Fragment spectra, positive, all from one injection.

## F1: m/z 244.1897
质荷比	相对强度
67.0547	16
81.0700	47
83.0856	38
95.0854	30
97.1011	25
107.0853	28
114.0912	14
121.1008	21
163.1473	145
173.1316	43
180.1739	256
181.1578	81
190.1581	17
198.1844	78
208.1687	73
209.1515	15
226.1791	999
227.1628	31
C13H26NO3+; most likely C13H25NO3 as [M+H]+. No structure assigned. Class: Fatty Acyls. tR 14.2 min.
Annotated peaks: 81.0700 C6H9+; 163.1473 C12H19+; 173.1316 C13H17+; 180.1739 C12H22N+; 181.1578 C12H21O+; 198.1844 C12H24NO+; 208.1687 C13H22NO+; 226.1791 C13H24NO2+
Candidates for C13H25NO3 [M+H]+, with the chance of each: 13-amino-13-oxotridecanoic acid, NC(=O)CCCCCCCCCCCC(=O)O (in silico), p=0.21; other, p=0.79

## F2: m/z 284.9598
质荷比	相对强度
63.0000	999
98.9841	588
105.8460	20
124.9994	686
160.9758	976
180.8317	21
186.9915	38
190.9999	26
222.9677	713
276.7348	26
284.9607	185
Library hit: Tris(2-chloroethyl) phosphate; C6H12Cl3O4P; [M+H]+; O=P(OCCCl)(OCCCl)OCCCl. Belongs to Organic phosphoric acids and derivatives. tR 14.6 min.

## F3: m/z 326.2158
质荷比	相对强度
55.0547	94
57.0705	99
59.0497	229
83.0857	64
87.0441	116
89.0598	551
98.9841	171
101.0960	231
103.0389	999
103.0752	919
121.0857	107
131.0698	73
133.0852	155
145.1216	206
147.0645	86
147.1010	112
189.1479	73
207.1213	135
C14H32NO7+; most likely C14H28O7 as [M+NH4]+. No structure assigned. tR 12.6 min.
Annotated peaks: 55.0547 C4H7+; 57.0705 C4H9+; 59.0497 C3H7O+; 83.0857 C6H11+; 87.0441 C4H7O2+; 89.0598 C4H9O2+; 101.0960 C6H13O+; 103.0389 C4H7O3+; 103.0752 C5H11O2+; 121.0857 C5H13O3+; 131.0698 C6H11O3+; 133.0852 C6H13O3+; 145.1216 C8H17O2+; 147.0645 C6H11O4+; 147.1010 C7H15O3+; 189.1479 C10H21O3+; 207.1213 C9H19O5+
Candidates for C14H28O7 [M+NH4]+, with the chance of each: 2-[2-[2-[2-(2-butoxyethoxy)ethoxy]ethoxy]ethoxy]acetic acid, CCCCOCCOCCOCCOCCOCC(=O)O, p=0.46; other, p=0.54

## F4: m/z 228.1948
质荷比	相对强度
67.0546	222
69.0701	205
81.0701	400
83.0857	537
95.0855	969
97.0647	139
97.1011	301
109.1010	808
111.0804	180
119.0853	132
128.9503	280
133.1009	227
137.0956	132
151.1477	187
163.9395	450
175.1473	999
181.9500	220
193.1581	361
Composition C13H26NO2+; not identified further. Class: Fatty Acyls. tR 15.4 min.
Annotated peaks: 67.0546 C5H7+; 69.0701 C5H9+; 81.0701 C6H9+; 83.0857 C6H11+; 95.0855 C7H11+; 97.0647 C6H9O+; 97.1011 C7H13+; 109.1010 C8H13+; 111.0804 C7H11O+; 119.0853 C9H11+; 133.1009 C10H13+; 151.1477 C11H19+; 175.1473 C13H19+; 193.1581 C13H21O+

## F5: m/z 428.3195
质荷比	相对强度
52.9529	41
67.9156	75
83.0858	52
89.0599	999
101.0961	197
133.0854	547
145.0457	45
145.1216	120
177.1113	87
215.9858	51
C20H46NO8+; most likely C20H42O8 as [M+NH4]+. No structure assigned. Class: Organooxygen compounds. tR 12.7 min.
Annotated peaks: 83.0858 C6H11+; 89.0599 C4H9O2+; 101.0961 C6H13O+; 133.0854 C6H13O3+; 145.1216 C8H17O2+; 177.1113 C8H17O4+
Candidates for C20H42O8 [M+NH4]+, with the chance of each: CCCCOCCOCCOCCOCCOCCOCCOCCOCC, p=0.19; CCCCCCOCCOCCOCCOCCOCCOCCOCCO, p=0.05; other, p=0.76

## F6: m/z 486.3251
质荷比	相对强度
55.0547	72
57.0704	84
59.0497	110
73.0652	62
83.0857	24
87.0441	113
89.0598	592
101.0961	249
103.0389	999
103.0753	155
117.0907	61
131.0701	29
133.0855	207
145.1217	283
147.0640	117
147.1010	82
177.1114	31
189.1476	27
C22H48NO10+; most likely C22H44O10 as [M+NH4]+. No structure assigned. Class: Carboxylic acids and derivatives. tR 13.1 min.
Annotated peaks: 55.0547 C4H7+; 57.0704 C4H9+; 59.0497 C3H7O+; 73.0652 C4H9O+; 87.0441 C4H7O2+; 89.0598 C4H9O2+; 101.0961 C6H13O+; 103.0389 C4H7O3+; 103.0753 C5H11O2+; 117.0907 C6H13O2+; 133.0855 C6H13O3+; 145.1217 C8H17O2+; 147.0640 C6H11O4+; 147.1010 C7H15O3+

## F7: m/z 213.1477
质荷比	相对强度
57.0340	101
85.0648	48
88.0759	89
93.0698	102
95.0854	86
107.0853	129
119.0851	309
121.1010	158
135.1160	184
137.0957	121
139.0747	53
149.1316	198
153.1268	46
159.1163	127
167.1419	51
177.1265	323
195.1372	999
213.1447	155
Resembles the [M+H]+ spectrum of Loliolide (CC1(C)CC(O)CC2(C)OC(=O)C=C12, m/z 197.1172); the precursor differs by +CH4. Ion C12H21O3+, neutral C12H20O3. The scaffold is a hypothesis. tR 14.6 min.
Annotated peaks: 93.0698 C7H9+; 95.0854 C7H11+; 107.0853 C8H11+; 119.0851 C9H11+; 121.1010 C9H13+; 135.1160 C10H15+; 137.0957 C9H13O+; 139.0747 C8H11O2+; 149.1316 C11H17+; 153.1268 C10H17O+; 159.1163 C12H15+; 167.1419 C11H19O+; 177.1265 C12H17O+; 195.1372 C12H19O2+

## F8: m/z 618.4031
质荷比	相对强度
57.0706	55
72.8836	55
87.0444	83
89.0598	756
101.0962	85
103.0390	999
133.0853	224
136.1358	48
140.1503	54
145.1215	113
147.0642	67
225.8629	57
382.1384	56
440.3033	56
C28H60NO13+; most likely C28H56O13 as [M+NH4]+. No structure assigned. Class: Carboxylic acids and derivatives. tR 13.4 min.
Annotated peaks: 57.0706 C4H9+; 87.0444 C4H7O2+; 89.0598 C4H9O2+; 101.0962 C6H13O+; 103.0390 C4H7O3+; 133.0853 C6H13O3+; 145.1215 C8H17O2+; 147.0642 C6H11O4+
Candidates for C28H56O13 [M+NH4]+, with the chance of each: CCOCCOCCOCCOCCOCCOCCOCCOCCOCCOCCOCC(=O)OC(C)(C)C, p=0.05; CCCCOCCOCCOCCOCCOCCOCCOCCOCCOCCOCCOCCOC(C)=O, p=0.04; CCCCCCOCCOCCOCCOCCOCCOCCOCCOCCOCCOCCOCC(=O)O, p=0.03; other, p=0.88

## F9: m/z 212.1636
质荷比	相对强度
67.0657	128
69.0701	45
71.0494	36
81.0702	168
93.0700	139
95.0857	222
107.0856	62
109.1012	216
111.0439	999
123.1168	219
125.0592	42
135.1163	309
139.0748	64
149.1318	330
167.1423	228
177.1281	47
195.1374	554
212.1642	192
C12H22NO2+; most likely C12H18O2 as [M+NH4]+. No structure assigned. tR 15.4 min.
Annotated peaks: 69.0701 C5H9+; 81.0702 C6H9+; 93.0700 C7H9+; 95.0857 C7H11+; 107.0856 C8H11+; 109.1012 C8H13+; 111.0439 C6H7O2+; 123.1168 C9H15+; 125.0592 C7H9O2+; 135.1163 C10H15+; 139.0748 C8H11O2+; 149.1318 C11H17+; 167.1423 C11H19O+; 195.1374 C12H19O2+; 212.1642 C12H22NO2+ (precursor)

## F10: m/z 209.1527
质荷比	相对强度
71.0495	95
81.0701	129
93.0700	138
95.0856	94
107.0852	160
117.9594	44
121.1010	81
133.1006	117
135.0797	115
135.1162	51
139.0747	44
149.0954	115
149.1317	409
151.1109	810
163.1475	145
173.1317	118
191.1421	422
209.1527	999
Composition C13H21O2+; not identified further. tR 15.5 min.
Annotated peaks: 71.0495 C4H7O+; 81.0701 C6H9+; 93.0700 C7H9+; 95.0856 C7H11+; 107.0852 C8H11+; 121.1010 C9H13+; 133.1006 C10H13+; 135.0797 C9H11O+; 135.1162 C10H15+; 139.0747 C8H11O2+; 149.0954 C10H13O+; 149.1317 C11H17+; 151.1109 C10H15O+; 163.1475 C12H19+; 173.1317 C13H17+; 191.1421 C13H19O+; 209.1527 C13H21O2+ (precursor)
Candidates for C13H20O2 [M+H]+, with the chance of each: CC(=O)C=CC12OC1(C)CCCC2(C)C, p=0.11; 3,3,5-trimethyl-4-[(E)-3-oxobut-1-enyl]cyclohexan-1-one, CC(=O)C=CC1C(C)CC(=O)CC1(C)C, p=0.03; other, p=0.86

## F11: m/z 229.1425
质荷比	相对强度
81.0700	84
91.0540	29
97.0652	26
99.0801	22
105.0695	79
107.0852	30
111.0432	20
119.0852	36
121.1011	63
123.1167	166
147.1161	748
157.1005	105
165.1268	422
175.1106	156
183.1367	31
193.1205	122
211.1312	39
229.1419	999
Tentative: FA 12:2;O2 (C12H20O4, [M+H]+). (fatty acid). tR 13.9 min.
Annotated peaks: 81.0700 C6H9+; 91.0540 C7H7+; 97.0652 C6H9O+; 99.0801 C6H11O+; 105.0695 C8H9+; 107.0852 C8H11+; 119.0852 C9H11+; 121.1011 C9H13+; 123.1167 C9H15+; 147.1161 C11H15+; 157.1005 C12H13+; 165.1268 C11H17O+; 175.1106 C12H15O+; 183.1367 C11H19O2+; 229.1419 C12H21O4+ (precursor)

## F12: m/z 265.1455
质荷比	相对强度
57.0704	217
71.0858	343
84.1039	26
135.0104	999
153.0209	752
C12H25O4S+; most likely C12H24O4S as [M+H]+. No structure assigned. tR 15.5 min.
Annotated peaks: 57.0704 C4H9+; 71.0858 C5H11+; 135.0104 C4H7O3S+; 153.0209 C4H9O4S+

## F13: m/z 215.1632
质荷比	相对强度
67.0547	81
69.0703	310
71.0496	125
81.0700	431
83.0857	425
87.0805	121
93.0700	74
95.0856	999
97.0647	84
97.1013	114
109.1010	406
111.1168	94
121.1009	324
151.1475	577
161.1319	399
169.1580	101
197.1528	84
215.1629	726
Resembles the [M+H-H2O]+ spectrum of Dodecanedioic acid (O=C(O)CCCCCCCCCCC(=O)O, m/z 213.1485); the precursor differs by +H2. Ion formula C12H23O3+. Reads as two more hydrogens (a reduced form). The link is tentative. tR 15.6 min.
Annotated peaks: 67.0547 C5H7+; 69.0703 C5H9+; 71.0496 C4H7O+; 81.0700 C6H9+; 83.0857 C6H11+; 87.0805 C5H11O+; 93.0700 C7H9+; 95.0856 C7H11+; 97.0647 C6H9O+; 97.1013 C7H13+; 109.1010 C8H13+; 111.1168 C8H15+; 121.1009 C9H13+; 151.1475 C11H19+; 161.1319 C12H17+; 169.1580 C11H21O+; 215.1629 C12H23O3+ (precursor)

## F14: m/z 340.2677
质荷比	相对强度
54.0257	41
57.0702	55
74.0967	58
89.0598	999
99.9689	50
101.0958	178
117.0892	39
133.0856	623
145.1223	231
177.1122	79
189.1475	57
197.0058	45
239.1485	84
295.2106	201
C16H38NO6+; most likely C16H34O6 as [M+NH4]+. No structure assigned. Class: Organooxygen compounds. tR 12.3 min.
Annotated peaks: 57.0702 C4H9+; 89.0598 C4H9O2+; 101.0958 C6H13O+; 133.0856 C6H13O3+; 145.1223 C8H17O2+; 177.1122 C8H17O4+; 239.1485 C10H23O6+; 295.2106 C14H31O6+
Candidates for C16H34O6 [M+NH4]+, with the chance of each: CCCCOCCOCCOCCOCCOCCOCC, p=0.08; 2-[2-[2-[2-(2-hexoxyethoxy)ethoxy]ethoxy]ethoxy]ethanol, CCCCCCOCCOCCOCCOCCOCCO, p=0.08; other, p=0.84

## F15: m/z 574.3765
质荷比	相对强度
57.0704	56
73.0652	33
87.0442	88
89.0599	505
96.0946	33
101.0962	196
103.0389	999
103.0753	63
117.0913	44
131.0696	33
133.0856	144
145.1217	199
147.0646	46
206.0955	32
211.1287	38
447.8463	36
C26H56NO12+; most likely C26H52O12 as [M+NH4]+. No structure assigned. Class: Carboxylic acids and derivatives. tR 13.3 min.
Annotated peaks: 57.0704 C4H9+; 87.0442 C4H7O2+; 89.0599 C4H9O2+; 101.0962 C6H13O+; 103.0389 C4H7O3+; 103.0753 C5H11O2+; 117.0913 C6H13O2+; 133.0856 C6H13O3+; 145.1217 C8H17O2+; 147.0646 C6H11O4+
Candidates for C26H52O12 [M+NH4]+, with the chance of each: CCOCCOCCOCCOCCOCCOCCOCCOCCOCCOCC(=O)OC(C)(C)C, p=0.10; CCCCOCCOCCOCCOCCOCCOCCOCCOCCOCCOCC(=O)OCC (in silico), p=0.08; CCCCCCOCCOCCOCCOCCOCCOCCOCCOCCOCCOCC(=O)O, p=0.05; other, p=0.77

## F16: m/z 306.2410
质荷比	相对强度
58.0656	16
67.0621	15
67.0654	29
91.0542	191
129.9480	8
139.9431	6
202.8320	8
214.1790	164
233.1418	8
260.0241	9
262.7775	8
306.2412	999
C19H32NO2+; most likely C19H32NO2 as [M]+. No structure assigned. Class: Benzene and substituted derivatives. tR 12.9 min.
Annotated peaks: 58.0656 C3H8N+; 91.0542 C7H7+; 214.1790 C12H24NO2+; 306.2412 C19H32NO2+ (precursor)
Candidates for C19H32NO2 [M]+, with the chance of each: C[N+](C)(CCCCCCCCCC(=O)O)Cc1ccccc1 (in silico), p=0.21; other, p=0.79

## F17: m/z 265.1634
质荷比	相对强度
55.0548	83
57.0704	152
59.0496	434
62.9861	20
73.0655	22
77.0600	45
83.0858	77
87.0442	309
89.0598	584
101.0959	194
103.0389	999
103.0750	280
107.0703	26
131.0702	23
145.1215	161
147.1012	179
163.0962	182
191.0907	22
C12H25O6+; most likely C12H24O6 as [M+H]+. No structure assigned. Class: Carboxylic acids and derivatives. tR 12.4 min.
Annotated peaks: 55.0548 C4H7+; 57.0704 C4H9+; 59.0496 C3H7O+; 77.0600 C3H9O2+; 83.0858 C6H11+; 87.0442 C4H7O2+; 89.0598 C4H9O2+; 101.0959 C6H13O+; 103.0389 C4H7O3+; 103.0750 C5H11O2+; 145.1215 C8H17O2+; 147.1012 C7H15O3+; 163.0962 C7H15O4+

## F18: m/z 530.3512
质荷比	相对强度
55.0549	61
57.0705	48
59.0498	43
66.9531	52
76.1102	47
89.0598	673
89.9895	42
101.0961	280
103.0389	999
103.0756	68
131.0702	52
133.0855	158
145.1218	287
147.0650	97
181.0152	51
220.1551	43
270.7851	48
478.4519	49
C24H52NO11+; most likely C24H48O11 as [M+NH4]+. No structure assigned. Class: Carboxylic acids and derivatives. tR 13.2 min.
Annotated peaks: 55.0549 C4H7+; 57.0705 C4H9+; 59.0498 C3H7O+; 89.0598 C4H9O2+; 101.0961 C6H13O+; 103.0389 C4H7O3+; 103.0756 C5H11O2+; 131.0702 C6H11O3+; 133.0855 C6H13O3+; 145.1218 C8H17O2+; 147.0650 C6H11O4+
Candidates for C24H48O11 [M+NH4]+, with the chance of each: CCCCOCCOCCOCCOCCOCCOCCOCCOCCOCC(=O)OCC (in silico), p=0.09; CCOCCOCCOCCOCCOCCOCCOCCOCCOCC(=O)OC(C)(C)C, p=0.05; other, p=0.86

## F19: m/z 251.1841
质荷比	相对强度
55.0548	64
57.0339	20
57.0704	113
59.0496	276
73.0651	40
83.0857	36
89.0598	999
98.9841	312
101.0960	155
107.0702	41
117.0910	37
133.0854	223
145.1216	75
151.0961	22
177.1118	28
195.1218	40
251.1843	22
Composition C12H27O5+; not identified further. Class: Organooxygen compounds. Possibly formed in the source. tR 12.1 min.
Annotated peaks: 55.0548 C4H7+; 57.0704 C4H9+; 59.0496 C3H7O+; 73.0651 C4H9O+; 89.0598 C4H9O2+; 101.0960 C6H13O+; 107.0702 C4H11O3+; 133.0854 C6H13O3+; 145.1216 C8H17O2+; 251.1843 C12H27O5+ (precursor)

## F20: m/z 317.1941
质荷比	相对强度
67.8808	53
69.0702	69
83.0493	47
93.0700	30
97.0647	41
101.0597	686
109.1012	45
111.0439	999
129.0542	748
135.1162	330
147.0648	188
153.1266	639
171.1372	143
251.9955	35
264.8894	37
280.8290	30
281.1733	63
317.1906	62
C16H29O6+; most likely C16H28O6 as [M+H]+. No structure assigned. tR 15.8 min.
Annotated peaks: 69.0702 C5H9+; 83.0493 C5H7O+; 97.0647 C6H9O+; 101.0597 C5H9O2+; 109.1012 C8H13+; 111.0439 C6H7O2+; 129.0542 C6H9O3+; 135.1162 C10H15+; 147.0648 C6H11O4+; 153.1266 C10H17O+; 171.1372 C10H19O2+; 281.1733 C16H25O4+

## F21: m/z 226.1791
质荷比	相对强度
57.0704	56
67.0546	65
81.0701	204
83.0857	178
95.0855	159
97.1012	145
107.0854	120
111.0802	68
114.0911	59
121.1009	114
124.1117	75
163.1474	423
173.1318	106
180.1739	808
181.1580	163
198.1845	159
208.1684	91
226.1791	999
Composition C13H24NO2+; not identified further. tR 14.2 min.
Annotated peaks: 57.0704 C4H9+; 67.0546 C5H7+; 81.0701 C6H9+; 83.0857 C6H11+; 95.0855 C7H11+; 97.1012 C7H13+; 107.0854 C8H11+; 111.0802 C7H11O+; 114.0911 C6H12NO+; 121.1009 C9H13+; 124.1117 C8H14N+; 163.1474 C12H19+; 173.1318 C13H17+; 180.1739 C12H22N+; 181.1580 C12H21O+; 198.1845 C12H24NO+; 208.1684 C13H22NO+; 226.1791 C13H24NO2+ (precursor)

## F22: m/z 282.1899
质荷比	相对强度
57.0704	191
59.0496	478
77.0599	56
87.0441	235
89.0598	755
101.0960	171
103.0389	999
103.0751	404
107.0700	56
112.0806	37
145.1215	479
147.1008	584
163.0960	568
C12H28NO6+; most likely C12H24O6 as [M+NH4]+. No structure assigned. Class: Carboxylic acids and derivatives. tR 12.4 min.
Annotated peaks: 57.0704 C4H9+; 59.0496 C3H7O+; 77.0599 C3H9O2+; 87.0441 C4H7O2+; 89.0598 C4H9O2+; 101.0960 C6H13O+; 103.0389 C4H7O3+; 103.0751 C5H11O2+; 107.0700 C4H11O3+; 145.1215 C8H17O2+; 147.1008 C7H15O3+; 163.0960 C7H15O4+
Candidates for C12H24O6 [M+NH4]+, with the chance of each: 2-[2-[2-(2-butoxyethoxy)ethoxy]ethoxy]acetic acid, CCCCOCCOCCOCCOCC(=O)O, p=0.51; other, p=0.49

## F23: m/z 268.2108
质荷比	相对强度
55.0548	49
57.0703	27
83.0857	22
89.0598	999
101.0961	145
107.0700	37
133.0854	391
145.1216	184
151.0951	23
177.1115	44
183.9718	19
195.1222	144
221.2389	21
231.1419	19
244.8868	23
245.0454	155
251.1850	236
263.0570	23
C12H26O5, seen as [M+NH4]+; assigned to Tetraethyleneglycol monobutyl ether, CCCCOCCOCCOCCOCCO. Class: Organooxygen compounds. tR 12.0 min.
Annotated peaks: 55.0548 C4H7+; 89.0598 C4H9O2+ (*CCOCCO); 101.0961 C6H13O+ (*CCOCCCC); 133.0854 C6H13O3+ (*CCOCCOCCO); 145.1216 C8H17O2+ (*CCOCCOCCCC); 195.1222 C8H19O5+ (*OCCOCCOCCOCCO); 251.1850 C12H27O5+
Candidates for C12H26O5 [M+NH4]+, with the chance of each: Tetraethyleneglycol monobutyl ether, CCCCOCCOCCOCCOCCO, p=0.90; other, p=0.10

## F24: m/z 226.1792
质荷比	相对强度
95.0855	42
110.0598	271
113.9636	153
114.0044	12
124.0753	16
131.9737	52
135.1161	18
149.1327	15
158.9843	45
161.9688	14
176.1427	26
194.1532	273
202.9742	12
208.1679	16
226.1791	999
Composition C13H24NO2+; not identified further. tR 13.7 min.
Annotated peaks: 95.0855 C7H11+; 110.0598 C6H8NO+; 124.0753 C7H10NO+; 135.1161 C10H15+; 149.1327 C11H17+; 176.1427 C12H18N+; 194.1532 C12H20NO+; 226.1791 C13H24NO2+ (precursor)
Candidates for C13H23NO2 [M+H]+, with the chance of each: 5-(6-methoxy-2,6-dimethylheptyl)-1,2-oxazole, COC(C)(C)CCCC(C)Cc1ccno1, p=0.10; other, p=0.90

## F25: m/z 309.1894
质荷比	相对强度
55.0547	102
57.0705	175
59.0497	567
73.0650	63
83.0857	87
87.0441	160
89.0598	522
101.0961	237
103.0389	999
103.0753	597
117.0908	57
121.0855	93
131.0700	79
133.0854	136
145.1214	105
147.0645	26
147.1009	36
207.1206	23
C14H29O7+; most likely C14H28O7 as [M+H]+. No structure assigned. tR 12.6 min.
Annotated peaks: 55.0547 C4H7+; 57.0705 C4H9+; 59.0497 C3H7O+; 73.0650 C4H9O+; 83.0857 C6H11+; 87.0441 C4H7O2+; 89.0598 C4H9O2+; 101.0961 C6H13O+; 103.0389 C4H7O3+; 103.0753 C5H11O2+; 117.0908 C6H13O2+; 121.0855 C5H13O3+; 131.0700 C6H11O3+; 133.0854 C6H13O3+; 145.1214 C8H17O2+
Candidates for C14H28O7 [M+H]+, with the chance of each: 2-[2-[2-[2-(2-butoxyethoxy)ethoxy]ethoxy]ethoxy]acetic acid, CCCCOCCOCCOCCOCCOCC(=O)O, p=0.41; other, p=0.59

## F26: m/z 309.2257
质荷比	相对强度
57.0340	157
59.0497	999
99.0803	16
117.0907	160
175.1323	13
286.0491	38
C15H33O6+; most likely C15H32O6 as [M+H]+. No structure assigned. Class: Organooxygen compounds. tR 11.9 min.
Annotated peaks: 57.0340 C3H5O+; 59.0497 C3H7O+; 117.0907 C6H13O2+
Candidates for C15H32O6 [M+H]+, with the chance of each: PPG (5), CC(O)COC(C)COC(C)COC(C)COC(C)CO, p=0.28; CC(O)COCC(C)OC(C)COCC(C)OC(C)CO, p=0.08; CC(O)COC(C)COCC(C)OCC(C)OCC(C)O, p=0.04; OCCCOCCCOCCCOCCCOCCCO, p=0.03; other, p=0.57

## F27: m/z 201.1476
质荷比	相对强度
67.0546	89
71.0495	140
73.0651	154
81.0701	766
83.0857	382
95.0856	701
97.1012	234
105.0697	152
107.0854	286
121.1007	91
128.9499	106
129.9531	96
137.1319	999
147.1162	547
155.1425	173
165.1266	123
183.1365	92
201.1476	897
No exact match. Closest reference: Brassylic acid, O=C(O)CCCCCCCCCCCC(=O)O ([M+H-H2O]+ 227.1642), shifted by -26.0157 (-C2H2). That gives C11H21O3+. The formula is firmer than the structure. tR 14.4 min.
Annotated peaks: 67.0546 C5H7+; 71.0495 C4H7O+; 73.0651 C4H9O+; 81.0701 C6H9+; 83.0857 C6H11+; 95.0856 C7H11+; 97.1012 C7H13+; 105.0697 C8H9+; 107.0854 C8H11+; 121.1007 C9H13+; 137.1319 C10H17+; 147.1162 C11H15+; 155.1425 C10H19O+; 165.1266 C11H17O+; 201.1476 C11H21O3+ (precursor)

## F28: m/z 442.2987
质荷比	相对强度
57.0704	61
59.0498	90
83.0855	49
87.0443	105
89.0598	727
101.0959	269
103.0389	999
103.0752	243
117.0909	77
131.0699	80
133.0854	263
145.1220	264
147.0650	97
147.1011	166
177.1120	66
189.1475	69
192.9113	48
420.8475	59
C20H44NO9+; most likely C20H40O9 as [M+NH4]+. No structure assigned. Class: Carboxylic acids and derivatives. tR 12.9 min.
Annotated peaks: 57.0704 C4H9+; 59.0498 C3H7O+; 83.0855 C6H11+; 87.0443 C4H7O2+; 89.0598 C4H9O2+; 101.0959 C6H13O+; 103.0389 C4H7O3+; 103.0752 C5H11O2+; 117.0909 C6H13O2+; 131.0699 C6H11O3+; 133.0854 C6H13O3+; 145.1220 C8H17O2+; 147.0650 C6H11O4+; 147.1011 C7H15O3+; 177.1120 C8H17O4+; 189.1475 C10H21O3+

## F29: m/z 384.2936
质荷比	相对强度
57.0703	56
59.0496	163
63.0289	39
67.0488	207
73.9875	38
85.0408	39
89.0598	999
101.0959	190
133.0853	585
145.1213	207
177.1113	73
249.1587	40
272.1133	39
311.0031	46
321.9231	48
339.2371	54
C18H42NO7+; most likely C18H38O7 as [M+NH4]+. No structure assigned. Class: Organooxygen compounds. tR 12.5 min.
Annotated peaks: 57.0703 C4H9+; 59.0496 C3H7O+; 89.0598 C4H9O2+; 101.0959 C6H13O+; 133.0853 C6H13O3+; 145.1213 C8H17O2+; 177.1113 C8H17O4+; 339.2371 C16H35O7+
Candidates for C18H38O7 [M+NH4]+, with the chance of each: CCCCOCCOCCOCCOCCOCCOCCOCC, p=0.48; CCCCCCOCCOCCOCCOCCOCCOCCO, p=0.07; other, p=0.45

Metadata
Species: Pseudovibrio ascidiaceicola
MS platform: Q Exactive Plus
Preparation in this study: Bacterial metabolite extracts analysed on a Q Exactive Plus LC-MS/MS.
Setting: Wadden Sea isolate
Material: bacterial metabolite extract
Title: microbeMASST submission MPI Bremen
Repository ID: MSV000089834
